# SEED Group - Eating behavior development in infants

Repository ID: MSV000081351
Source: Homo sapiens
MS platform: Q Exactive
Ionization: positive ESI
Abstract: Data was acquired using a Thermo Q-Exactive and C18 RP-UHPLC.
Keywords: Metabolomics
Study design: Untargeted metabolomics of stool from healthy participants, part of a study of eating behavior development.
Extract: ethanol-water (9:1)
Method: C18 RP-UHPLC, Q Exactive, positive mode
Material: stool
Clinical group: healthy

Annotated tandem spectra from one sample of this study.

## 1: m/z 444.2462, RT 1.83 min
229.155 75 C11H21N2O3+
229.118 5 C10H17N2O4+
217.118 19 C9H17N2O4+
215.139 14 C10H19N2O3+
187.108 8 C8H15N2O3+
183.149 4 C10H19N2O+
171.077 4 C7H11N2O3+
155.082 4 C7H11N2O2+
133.086 6
129.102 12 C6H13N2O+
116.071 12 C5H10NO2+
114.091 5 C6H12NO+
89.060 12 C4H9O2+
86.097 36 C5H12N+
84.081 11 C5H10N+
84.045 5 C4H6NO+
73.029 13 C3H5O2+
72.081 16 C4H10N+
70.065 100 C4H8N+
Call: Ion C19H34N5O7+, likely [M+H]+ of C19H33N5O7; structure open. (p = 0.95)

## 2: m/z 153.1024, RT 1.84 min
153.102 100 C8H13N2O+ (precursor)
138.079 5
136.076 18 C8H10NO+ (loss of NH3)
135.091 6 C8H11N2+ (loss of H2O)
130.112 11
130.017 13
129.044 8
129.020 4
126.091 5 C7H12NO+ (loss of HCN)
111.968 6
110.060 11 C6H8NO+ (loss of C2H5N)
109.026 5
108.081 16 C7H10N+ (loss of CH3NO)
107.049 5 C7H7O+ (loss of CH6N2)
102.022 8
95.073 8
94.065 5 C6H8N+ (loss of C2H5NO)
84.960 8
84.081 20 C5H10N+ (loss of C3H3NO)
70.065 6 C4H8N+ (loss of C4H5NO)
56.965 15
55.055 6 C4H7+ (loss of C4H6N2O)
Call: The ion is C8H13N2O+. (p = 0.91)

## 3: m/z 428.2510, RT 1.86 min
428.249 5 C19H34N5O6+ (precursor)
343.166 8
265.154 6 C14H21N2O3+ (loss of C5H13N3O3)
229.155 37 C11H21N2O3+ (loss of C8H13N3O3)
217.119 18 C9H17N2O4+
215.139 37 C10H19N2O3+
187.108 29 C8H15N2O3+
186.124 8 C8H16N3O2+
173.092 7 C7H13N2O3+
169.097 6 C8H13N2O2+
150.092 5 C9H12NO+
141.102 5 C7H13N2O+
136.076 6 C8H10NO+
129.102 10 C6H13N2O+
127.087 5 C6H11N2O+
116.071 9 C5H10NO2+
110.071 8 C5H8N3+
89.060 4 C4H9O2+
86.096 23 C5H12N+
84.081 11 C5H10N+
72.081 19 C4H10N+
70.065 100 C4H8N+
Call: Ion C19H34N5O6+, likely [M+H]+ of C19H33N5O6; structure open. Likely class: Polypeptides. (p = 0.96).
Possible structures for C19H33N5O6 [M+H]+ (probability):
- CC(C)C(NC(=O)C1CCCN1C(=O)C(NC(=O)C(N)CC(N)=O)C(C)C)C(=O)O (in silico): 0.08
- CC(N)C(=O)NC(C)C(=O)NC(C)C(=O)N1CCCC1C(=O)NC(C(=O)O)C(C)C: 0.05
- something else: 0.87
